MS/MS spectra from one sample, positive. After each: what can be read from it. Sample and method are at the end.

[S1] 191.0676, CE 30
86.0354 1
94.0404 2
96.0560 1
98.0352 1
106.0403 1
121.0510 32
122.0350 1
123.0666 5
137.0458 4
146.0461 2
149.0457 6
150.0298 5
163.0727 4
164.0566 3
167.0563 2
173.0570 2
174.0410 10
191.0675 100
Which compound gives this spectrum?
Likely formula C7H6N6O ([M+H]+, ion C7H7N6O+).
Structure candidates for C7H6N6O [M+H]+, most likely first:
  7-formamidino-7-deazaguanine, N=C(N)C1=C2C(=O)N=C(N)N=C2N=C1, p=0.18
  Nc1nc2[nH]c3nc[nH]c3c2c(=O)[nH]1, p=0.05
  N#CC1=Nc2c(nc(N)[nH]c2=O)NC1 (in silico), p=0.04
  other, p=0.73
Peak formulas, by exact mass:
  191.0675 = precursor
  174.0410 = C7H4N5O+ (loss of NH3)
  173.0570 = C7H5N6+ (loss of H2O)
  164.0566 = C6H6N5O+ (loss of HCN)
  163.0727 = C6H7N6+ (loss of CO)
  149.0457 = C6H5N4O+ (loss of CH2N2)
  146.0461 = C6H4N5+ (loss of CH3NO)
  137.0458 = C5H5N4O+ (loss of C2H2N2)
  123.0666 = C5H7N4+ (loss of C2N2O)
  121.0510 = C5H5N4+ (loss of C2H2N2O)
  94.0404 = C4H4N3+ (loss of C3H3N3O)

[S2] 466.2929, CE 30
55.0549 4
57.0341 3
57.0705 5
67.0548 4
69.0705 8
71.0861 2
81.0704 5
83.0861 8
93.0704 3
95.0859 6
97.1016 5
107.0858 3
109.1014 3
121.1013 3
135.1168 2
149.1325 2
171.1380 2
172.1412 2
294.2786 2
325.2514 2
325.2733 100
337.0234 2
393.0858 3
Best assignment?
[M+H]+ of LPE 17:1, C22H44NO7P (rule-based lipid annotation).
Peak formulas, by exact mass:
  97.1016 = C7H13+
  95.0859 = C7H11+
  83.0861 = C6H11+
  81.0704 = C6H9+
  69.0705 = C5H9+
  57.0705 = C4H9+

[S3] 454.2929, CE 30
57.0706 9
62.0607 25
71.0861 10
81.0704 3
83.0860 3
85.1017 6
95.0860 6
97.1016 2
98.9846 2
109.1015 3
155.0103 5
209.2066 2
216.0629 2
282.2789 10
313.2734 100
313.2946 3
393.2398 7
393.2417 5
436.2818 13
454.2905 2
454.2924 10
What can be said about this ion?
[M+H]+ of LPE 16:0, C21H44NO7P (rule-based lipid annotation).
Peak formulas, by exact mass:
  454.2924 = precursor
  454.2905 = precursor
  393.2417 = C19H38O6P+ (loss of C2H7NO)
  282.2789 = C18H36NO+
  155.0103 = C3H8O5P+
  95.0860 = C7H11+
  85.1017 = C6H13+
  71.0861 = C5H11+
  62.0607 = C2H8NO+
  57.0706 = C4H9+

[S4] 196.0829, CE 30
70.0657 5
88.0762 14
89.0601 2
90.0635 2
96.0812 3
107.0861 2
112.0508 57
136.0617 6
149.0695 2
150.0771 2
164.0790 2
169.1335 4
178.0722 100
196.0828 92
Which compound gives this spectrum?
The ion is C7H10N5O2+.
Structure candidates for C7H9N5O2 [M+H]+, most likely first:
  2-(6-aminopurin-9-yl)ethane-1,1-diol, Nc1ncnc2c1ncn2CC(O)O, p=0.14
  OC(O)CNc1ncnc2nc[nH]c12 (in silico), p=0.12
  2-Amino-4-hydroxy-6-(hydroxymethyl)-7,8-dihydropteridine, Nc1nc(=O)c2c([nH]1)NCC(CO)=N2, p=0.08
  other, p=0.66
Peak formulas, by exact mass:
  196.0828 = precursor
  178.0722 = C7H8N5O+ (loss of H2O)
  136.0617 = C5H6N5+ (loss of C2H4O2)
  112.0508 = C4H6N3O+ (loss of C3H4N2O)
  70.0657 = C4H8N+

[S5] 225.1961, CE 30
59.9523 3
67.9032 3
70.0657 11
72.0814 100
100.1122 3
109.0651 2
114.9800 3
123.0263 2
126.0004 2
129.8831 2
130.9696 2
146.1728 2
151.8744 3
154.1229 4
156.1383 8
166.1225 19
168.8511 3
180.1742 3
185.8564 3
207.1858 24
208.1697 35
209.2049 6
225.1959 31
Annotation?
The ion is C13H25N2O+.
Peak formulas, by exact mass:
  225.1959 = precursor
  208.1697 = C13H22NO+ (loss of NH3)
  207.1858 = C13H23N2+ (loss of H2O)
  166.1225 = C10H16NO+ (loss of C3H9N)
  156.1383 = C9H18NO+ (loss of C4H7N)
  154.1229 = C9H16NO+ (loss of C4H9N)
  72.0814 = C4H10N+
  70.0657 = C4H8N+

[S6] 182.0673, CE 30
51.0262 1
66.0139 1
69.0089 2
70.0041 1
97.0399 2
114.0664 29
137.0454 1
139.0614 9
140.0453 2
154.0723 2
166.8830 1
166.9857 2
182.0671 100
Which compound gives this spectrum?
The ion is C6H8N5O2+.
Peak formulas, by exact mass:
  182.0671 = precursor
  154.0723 = C5H8N5O+ (loss of CO)
  140.0453 = C5H6N3O2+ (loss of CH2N2)
  139.0614 = C5H7N4O+ (loss of HNCO)
  137.0454 = C5H5N4O+ (loss of CH3NO)
  114.0664 = C4H8N3O+ (loss of C2N2O)
  97.0399 = C4H5N2O+ (loss of C2H3N3O)
  69.0089 = C2HN2O+

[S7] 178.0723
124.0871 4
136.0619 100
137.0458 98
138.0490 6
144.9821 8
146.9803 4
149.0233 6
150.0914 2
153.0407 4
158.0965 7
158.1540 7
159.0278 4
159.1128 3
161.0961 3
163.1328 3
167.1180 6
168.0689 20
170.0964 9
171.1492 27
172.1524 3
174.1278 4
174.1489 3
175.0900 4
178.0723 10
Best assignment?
The ion is C7H8N5O+.
Peak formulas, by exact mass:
  178.0723 = precursor
  137.0458 = C5H5N4O+ (loss of C2H3N)
  136.0619 = C5H6N5+ (loss of C2H2O)

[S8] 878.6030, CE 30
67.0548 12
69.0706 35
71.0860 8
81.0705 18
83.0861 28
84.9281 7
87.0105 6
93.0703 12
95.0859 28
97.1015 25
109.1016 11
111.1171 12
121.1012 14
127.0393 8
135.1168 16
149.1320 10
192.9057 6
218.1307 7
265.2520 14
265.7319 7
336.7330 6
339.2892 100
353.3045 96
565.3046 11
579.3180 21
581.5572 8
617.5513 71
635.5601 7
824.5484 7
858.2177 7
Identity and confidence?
SQDG 18:1_19:1, C46H84O12S, [M+NH4]+; sulfoquinovosyldiacylglycerol by its class-specific fragments.
Peak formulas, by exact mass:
  635.5601 = C44H75S+
  617.5513 = C40H73O4+
  565.3046 = C27H49O10S+
  149.1320 = C11H17+
  135.1168 = C10H15+
  127.0393 = C6H7O3+
  121.1012 = C9H13+
  111.1171 = C8H15+
  109.1016 = C8H13+
  97.1015 = C7H13+
  95.0859 = C7H11+
  93.0703 = C7H9+
  83.0861 = C6H11+
  81.0705 = C6H9+
  71.0860 = C5H11+
  69.0706 = C5H9+
  67.0548 = C5H7+

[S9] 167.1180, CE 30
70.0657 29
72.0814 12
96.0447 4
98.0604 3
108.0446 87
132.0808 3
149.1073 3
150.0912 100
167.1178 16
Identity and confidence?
The ion is C9H15N2O+.
Peak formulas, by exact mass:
  167.1178 = precursor
  150.0912 = C9H12NO+ (loss of NH3)
  108.0446 = C6H6NO+ (loss of C3H9N)
  72.0814 = C4H10N+ (loss of C5H5NO)
  70.0657 = C4H8N+ (loss of C5H7NO)

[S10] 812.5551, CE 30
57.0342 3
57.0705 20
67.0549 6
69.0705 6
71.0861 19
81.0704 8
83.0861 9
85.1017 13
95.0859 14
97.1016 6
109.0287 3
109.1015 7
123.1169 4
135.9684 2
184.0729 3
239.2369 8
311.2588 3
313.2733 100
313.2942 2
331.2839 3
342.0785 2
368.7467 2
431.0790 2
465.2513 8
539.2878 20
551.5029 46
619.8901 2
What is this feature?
Head-group and chain ions give sulfoquinovosyldiacylglycerol: SQDG 16:0_16:0, C41H78O12S, [M+NH4]+.
Peak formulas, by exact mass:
  239.2369 = C16H31O+
  109.1015 = C8H13+
  97.1016 = C7H13+
  95.0859 = C7H11+
  85.1017 = C6H13+
  83.0861 = C6H11+
  81.0704 = C6H9+
  71.0861 = C5H11+
  69.0705 = C5H9+
  67.0549 = C5H7+
  57.0705 = C4H9+

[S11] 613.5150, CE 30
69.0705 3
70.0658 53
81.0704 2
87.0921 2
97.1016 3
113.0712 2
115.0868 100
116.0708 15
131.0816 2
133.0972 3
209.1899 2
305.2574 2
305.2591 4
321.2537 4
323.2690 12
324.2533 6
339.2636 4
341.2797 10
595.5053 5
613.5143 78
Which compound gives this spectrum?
Likely formula C35H68N2O6 ([M+H]+, ion C35H69N2O6+). Class: Carboxylic acids and derivatives.
Structure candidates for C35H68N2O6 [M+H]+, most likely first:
  CCCCCCCCCCCCCC(O)CC(=O)OC(CCCCCCCCCCC)CC(=O)NC(CCCN)C(=O)O (in silico), p=0.13
  CC(C)CCCCCCCCCCC(O)CC(=O)OC(CCCCCCCCC(C)C)CC(=O)NC(CCCN)C(=O)O (in silico), p=0.07
  other, p=0.80
Peak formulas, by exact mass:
  613.5143 = precursor
  595.5053 = C35H67N2O5+ (loss of H2O)
  341.2797 = C19H37N2O3+
  324.2533 = C19H34NO3+
  321.2537 = C19H33N2O2+
  305.2591 = C19H33N2O+
  116.0708 = C5H10NO2+
  115.0868 = C5H11N2O+
  70.0658 = C4H8N+

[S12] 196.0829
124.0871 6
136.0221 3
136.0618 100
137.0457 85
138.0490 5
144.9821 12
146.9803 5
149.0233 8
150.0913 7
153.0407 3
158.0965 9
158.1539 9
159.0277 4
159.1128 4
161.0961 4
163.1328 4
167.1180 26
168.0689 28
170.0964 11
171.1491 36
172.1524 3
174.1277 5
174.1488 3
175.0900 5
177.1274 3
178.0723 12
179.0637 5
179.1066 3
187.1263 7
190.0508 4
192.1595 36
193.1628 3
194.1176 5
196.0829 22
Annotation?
The ion is C7H10N5O2+. This ion alone may not settle the call.
Peak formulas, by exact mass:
  196.0829 = precursor
  178.0723 = C7H8N5O+ (loss of H2O)
  137.0457 = C5H5N4O+ (loss of C2H5NO)
  136.0618 = C5H6N5+ (loss of C2H4O2)
  124.0871 = C6H10N3+ (loss of CN2O2)

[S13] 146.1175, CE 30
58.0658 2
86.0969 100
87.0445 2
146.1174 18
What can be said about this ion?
The ion is C7H16NO2+. Class: Carboxylic acids and derivatives.
Peak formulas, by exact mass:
  146.1174 = precursor
  86.0969 = C5H12N+ (loss of C2H4O2)

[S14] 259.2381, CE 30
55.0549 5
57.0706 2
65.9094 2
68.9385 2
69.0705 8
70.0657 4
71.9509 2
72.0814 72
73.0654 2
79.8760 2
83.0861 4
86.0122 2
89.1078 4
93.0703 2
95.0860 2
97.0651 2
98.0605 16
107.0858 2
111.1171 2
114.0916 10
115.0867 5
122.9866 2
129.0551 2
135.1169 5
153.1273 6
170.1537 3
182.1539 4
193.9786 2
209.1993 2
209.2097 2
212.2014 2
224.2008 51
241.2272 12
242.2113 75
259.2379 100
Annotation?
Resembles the [M+H]+ spectrum of 3-hydroxylauroyl putrescine (CCCCCCCCCC(O)CC(=O)NCCCCN, m/z 287.2693); the precursor differs by -C2H4. That gives C14H30N2O2 ([M+H]+). Suggests C2H4 fewer (chain two carbons shorter). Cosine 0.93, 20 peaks.
Peak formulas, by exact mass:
  259.2379 = precursor
  242.2113 = C14H28NO2+ (loss of NH3)
  241.2272 = C14H29N2O+ (loss of H2O)
  224.2008 = C14H26NO+ (loss of H2O + NH3)
  182.1539 = C11H20NO+ (loss of C3H11NO)
  170.1537 = C10H20NO+ (loss of C4H11NO)
  135.1169 = C10H15+
  115.0867 = C5H11N2O+
  114.0916 = C6H12NO+
  107.0858 = C8H11+
  98.0605 = C5H8NO+
  97.0651 = C6H9O+
  95.0860 = C7H11+
  93.0703 = C7H9+
  89.1078 = C4H13N2+
  83.0861 = C6H11+
  73.0654 = C4H9O+
  72.0814 = C4H10N+
  70.0657 = C4H8N+
  69.0705 = C5H9+
  57.0706 = C4H9+
  55.0549 = C4H7+

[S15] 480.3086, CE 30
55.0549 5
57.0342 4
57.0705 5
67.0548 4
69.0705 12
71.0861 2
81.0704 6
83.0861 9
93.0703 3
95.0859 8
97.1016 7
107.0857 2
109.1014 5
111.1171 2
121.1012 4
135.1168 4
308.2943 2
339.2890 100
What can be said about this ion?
Level 3: LPE 18:1 | C23H46NO7P | [M+H]+.
Peak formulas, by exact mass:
  121.1012 = C9H13+
  109.1014 = C8H13+
  97.1016 = C7H13+
  95.0859 = C7H11+
  83.0861 = C6H11+
  81.0704 = C6H9+
  69.0705 = C5H9+
  67.0548 = C5H7+
  57.0705 = C4H9+
  55.0549 = C4H7+

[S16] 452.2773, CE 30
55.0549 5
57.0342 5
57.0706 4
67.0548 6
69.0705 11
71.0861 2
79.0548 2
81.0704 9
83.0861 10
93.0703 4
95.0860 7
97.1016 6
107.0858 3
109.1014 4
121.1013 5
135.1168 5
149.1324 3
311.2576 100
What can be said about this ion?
[M+H]+ of LPE 16:1, C21H42NO7P (rule-based lipid annotation).
Peak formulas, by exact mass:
  135.1168 = C10H15+
  121.1013 = C9H13+
  97.1016 = C7H13+
  95.0860 = C7H11+
  93.0703 = C7H9+
  83.0861 = C6H11+
  81.0704 = C6H9+
  69.0705 = C5H9+
  67.0548 = C5H7+
  57.0342 = C3H5O+
  55.0549 = C4H7+

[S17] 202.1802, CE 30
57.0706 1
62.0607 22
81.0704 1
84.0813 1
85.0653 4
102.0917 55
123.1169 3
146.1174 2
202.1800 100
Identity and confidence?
[M+H]+ of 4-Hydroxy-1-(2-hydroxyethyl)-2,2,6,6-tetramethylpiperidine (C11H23NO2); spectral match. CC1(C)CC(O)CC(C)(C)N1CCO. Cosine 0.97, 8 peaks.
Peak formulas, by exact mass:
  202.1800 = precursor
  146.1174 = C7H16NO2+ (loss of C4H8)
  123.1169 = C9H15+ (loss of C2H9NO2)
  102.0917 = C5H12NO+
  85.0653 = C5H9O+
  84.0813 = C5H10N+ tetrahydropyridinium (piperidine type)
  81.0704 = C6H9+
  62.0607 = C2H8NO+

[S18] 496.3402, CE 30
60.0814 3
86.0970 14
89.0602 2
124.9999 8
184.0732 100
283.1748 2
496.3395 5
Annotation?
The ion is C24H51NO7P+. Class: Glycerophospholipids.
Peak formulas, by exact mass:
  496.3395 = precursor
  184.0732 = C5H15NO4P+
  124.9999 = C2H6O4P+
  86.0970 = C5H12N+
